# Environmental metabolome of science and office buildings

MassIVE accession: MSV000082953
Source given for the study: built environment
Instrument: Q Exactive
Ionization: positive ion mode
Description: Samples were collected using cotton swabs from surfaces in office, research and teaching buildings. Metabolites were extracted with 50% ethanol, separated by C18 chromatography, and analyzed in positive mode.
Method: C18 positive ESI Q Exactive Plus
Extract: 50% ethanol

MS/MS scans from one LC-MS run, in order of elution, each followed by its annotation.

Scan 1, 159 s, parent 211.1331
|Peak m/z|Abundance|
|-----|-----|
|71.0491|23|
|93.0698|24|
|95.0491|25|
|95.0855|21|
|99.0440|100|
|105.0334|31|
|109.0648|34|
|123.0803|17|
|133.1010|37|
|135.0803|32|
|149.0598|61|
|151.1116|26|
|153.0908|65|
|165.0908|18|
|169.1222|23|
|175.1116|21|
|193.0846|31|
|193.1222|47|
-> Formula only (level 4): ion C12H19O3+; adduct uncertain.
Assigned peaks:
  193.1222 C12H17O2+ (loss of H2O)
  175.1116 C12H15O+ (loss of 2 H2O)
  169.1222 C10H17O2+ (loss of C2H2O)
  165.0908 C10H13O2+ (loss of C2H6O)
  153.0908 C9H13O2+ (loss of C3H6O)
  151.1116 C10H15O+ (loss of C2H4O2)
  149.0598 C9H9O2+ (loss of C3H10O)
  135.0803 C9H11O+ (loss of C3H8O2)
  133.1010 C10H13+ (loss of C2H6O3)
  123.0803 C8H11O+ (loss of C4H8O2)
  109.0648 C7H9O+ (loss of C5H10O2)
  105.0334 C7H5O+ (loss of C5H14O2)
  99.0440 C5H7O2+ (loss of C7H12O)
  95.0855 C7H11+ (loss of C5H8O3)
  95.0491 C6H7O+ (loss of C6H12O2)
  93.0698 C7H9+ (loss of C5H10O3)
  71.0491 C4H7O+ (loss of C8H12O2)

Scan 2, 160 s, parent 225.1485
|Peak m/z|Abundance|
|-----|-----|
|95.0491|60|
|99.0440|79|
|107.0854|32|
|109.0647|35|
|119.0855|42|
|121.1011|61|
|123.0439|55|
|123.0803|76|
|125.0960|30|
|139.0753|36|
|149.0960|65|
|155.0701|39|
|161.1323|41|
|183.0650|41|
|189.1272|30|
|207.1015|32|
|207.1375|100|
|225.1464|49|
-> Ion formula C13H21O3+; adduct and structure open. Estimated probability 1.00.
Assigned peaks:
  225.1464 C13H21O3+ (precursor)
  207.1375 C13H19O2+ (loss of H2O)
  189.1272 C13H17O+ (loss of 2 H2O)
  161.1323 C12H17+ (loss of CH2O2 + H2O)
  155.0701 C8H11O3+ (loss of C5H10)
  149.0960 C10H13O+ (loss of C3H8O2)
  139.0753 C8H11O2+ (loss of C5H10O)
  123.0803 C8H11O+ (loss of C5H10O2)
  123.0439 C7H7O2+ (loss of C6H14O)
  119.0855 C9H11+ (loss of C4H10O3)
  109.0647 C7H9O+ (loss of C6H12O2)
  107.0854 C8H11+ (loss of C5H10O3)
  99.0440 C5H7O2+ (loss of C8H14O)
  95.0491 C6H7O+ (loss of C7H14O2)

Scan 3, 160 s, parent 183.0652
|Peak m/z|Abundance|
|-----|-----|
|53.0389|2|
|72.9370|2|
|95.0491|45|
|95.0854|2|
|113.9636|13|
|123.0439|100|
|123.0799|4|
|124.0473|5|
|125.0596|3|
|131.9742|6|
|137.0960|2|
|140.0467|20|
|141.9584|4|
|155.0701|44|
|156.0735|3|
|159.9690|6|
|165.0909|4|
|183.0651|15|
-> Ion formula C9H11O4+; adduct and structure open. Estimated probability 1.00.
Assigned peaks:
  183.0651 C9H11O4+ (precursor)
  155.0701 C8H11O3+ (loss of CO)
  140.0467 C7H8O3+•
  123.0439 C7H7O2+ (loss of C2H4O2)
  95.0491 C6H7O+ (loss of C3H4O3)

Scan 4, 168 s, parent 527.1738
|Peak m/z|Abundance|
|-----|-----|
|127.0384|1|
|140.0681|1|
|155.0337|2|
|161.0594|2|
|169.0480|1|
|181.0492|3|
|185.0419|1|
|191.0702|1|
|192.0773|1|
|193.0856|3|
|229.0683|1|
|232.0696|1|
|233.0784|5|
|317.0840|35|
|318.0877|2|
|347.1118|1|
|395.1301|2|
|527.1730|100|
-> Likely formula C22H32O13 ([M+Na]+, ion C22H32NaO13+). Estimated probability 0.95.
Assigned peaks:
  527.1730 C22H32NaO13+ (precursor)
  395.1301 C17H24NaO9+ (loss of C5H8O4)
  317.0840 C11H18NaO9+
  233.0784 C11H14NaO4+
  193.0856 C11H13O3+
  181.0492 C9H9O4+
  161.0594 C10H9O2+
  155.0337 C7H7O4+
Structure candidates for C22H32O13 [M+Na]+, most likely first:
  COc1cc(C=CCO)cc(OC)c1OC1OC(COC2OCC(O)(CO)C2O)C(O)C(O)C1O (17%)
  not listed (83%)

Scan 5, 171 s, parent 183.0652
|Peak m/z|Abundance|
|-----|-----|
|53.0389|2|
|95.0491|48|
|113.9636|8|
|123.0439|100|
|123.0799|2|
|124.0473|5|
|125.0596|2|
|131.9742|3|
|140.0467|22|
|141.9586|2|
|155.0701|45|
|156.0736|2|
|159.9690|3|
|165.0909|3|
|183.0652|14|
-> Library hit: Syringaldehyde; C9H10O4; [M+H]+; COc1cc(C=O)cc(OC)c1O. A positional isomer or stereoisomer could give the same spectrum.
Assigned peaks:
  183.0652 C9H11O4+ (precursor)
  155.0701 C8H11O3+ (loss of CO)
  140.0467 C7H8O3+•
  123.0439 C7H7O2+ (loss of C2H4O2)
  95.0491 C6H7O+ (loss of C3H4O3)
  53.0389 C4H5+ (loss of C5H6O4)

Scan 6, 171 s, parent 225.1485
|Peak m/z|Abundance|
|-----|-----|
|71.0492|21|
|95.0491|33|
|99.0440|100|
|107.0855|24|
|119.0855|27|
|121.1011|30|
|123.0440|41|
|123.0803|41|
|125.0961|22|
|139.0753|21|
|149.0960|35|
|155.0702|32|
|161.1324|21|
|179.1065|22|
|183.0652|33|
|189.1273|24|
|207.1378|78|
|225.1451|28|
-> Ion formula C13H21O3+; adduct and structure open. Estimated probability 1.00.
Assigned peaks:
  207.1378 C13H19O2+ (loss of H2O)
  189.1273 C13H17O+ (loss of 2 H2O)
  179.1065 C11H15O2+ (loss of C2H6O)
  161.1324 C12H17+ (loss of CH2O2 + H2O)
  155.0702 C8H11O3+ (loss of C5H10)
  149.0960 C10H13O+ (loss of C3H8O2)
  139.0753 C8H11O2+ (loss of C5H10O)
  123.0803 C8H11O+ (loss of C5H10O2)
  123.0440 C7H7O2+ (loss of C6H14O)
  119.0855 C9H11+ (loss of C4H10O3)
  107.0855 C8H11+ (loss of C5H10O3)
  99.0440 C5H7O2+ (loss of C8H14O)
  95.0491 C6H7O+ (loss of C7H14O2)
  71.0492 C4H7O+ (loss of C9H14O2)

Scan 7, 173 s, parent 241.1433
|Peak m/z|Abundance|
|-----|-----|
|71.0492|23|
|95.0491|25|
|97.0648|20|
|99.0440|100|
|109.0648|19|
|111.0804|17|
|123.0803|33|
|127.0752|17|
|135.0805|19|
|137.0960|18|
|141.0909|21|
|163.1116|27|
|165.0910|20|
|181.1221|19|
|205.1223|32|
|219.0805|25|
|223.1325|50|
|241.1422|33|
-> Ion formula C13H21O4+; adduct and structure open. Estimated probability 0.99.
Assigned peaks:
  241.1422 C13H21O4+ (precursor)
  223.1325 C13H19O3+ (loss of H2O)
  205.1223 C13H17O2+ (loss of 2 H2O)
  181.1221 C11H17O2+ (loss of C2H4O2)
  165.0910 C10H13O2+ (loss of C3H8O2)
  163.1116 C11H15O+ (loss of C2H6O3)
  141.0909 C8H13O2+ (loss of C5H8O2)
  137.0960 C9H13O+ (loss of C4H8O3)
  135.0805 C9H11O+ (loss of C4H10O3)
  127.0752 C7H11O2+ (loss of C6H10O2)
  123.0803 C8H11O+ (loss of C5H10O3)
  111.0804 C7H11O+ (loss of C6H10O3)
  109.0648 C7H9O+ (loss of C6H12O3)
  99.0440 C5H7O2+ (loss of C8H14O2)
  97.0648 C6H9O+ (loss of C7H12O3)
  95.0491 C6H7O+ (loss of C7H14O3)
  71.0492 C4H7O+ (loss of C9H14O3)
Structure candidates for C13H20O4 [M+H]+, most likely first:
  tridecane-2,5,8,11-tetrone, CCC(=O)CCC(=O)CCC(=O)CCC(C)=O (10%)
  tridecane-2,5,8,12-tetrone, CC(=O)CCCC(=O)CCC(=O)CCC(C)=O (6%)
  tridecane-2,5,9,12-tetrone, CC(=O)CCC(=O)CCCC(=O)CCC(C)=O (6%)
  not listed (78%)

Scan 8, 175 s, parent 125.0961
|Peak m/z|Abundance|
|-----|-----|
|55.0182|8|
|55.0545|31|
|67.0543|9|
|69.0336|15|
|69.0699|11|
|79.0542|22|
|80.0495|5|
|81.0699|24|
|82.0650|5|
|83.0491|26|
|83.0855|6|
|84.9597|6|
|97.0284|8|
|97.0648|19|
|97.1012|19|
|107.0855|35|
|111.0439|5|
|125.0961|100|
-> Ion formula C8H13O+; adduct and structure open. May be an in-source fragment. Estimated probability 1.00.
Assigned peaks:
  107.0855 C8H11+ (loss of H2O)
  97.1012 C7H13+ (loss of CO)
  97.0648 C6H9O+ (loss of C2H4)
  83.0855 C6H11+ (loss of C2H2O)
  83.0491 C5H7O+ (loss of C3H6)
  81.0699 C6H9+ (loss of C2H4O)
  79.0542 C6H7+ (loss of C2H6O)
  69.0699 C5H9+ (loss of C3H4O)
  69.0336 C4H5O+ (loss of C4H8)
  67.0543 C5H7+ (loss of C3H6O)
  55.0545 C4H7+ (loss of C4H6O)
  55.0182 C3H3O+ (loss of C5H10)
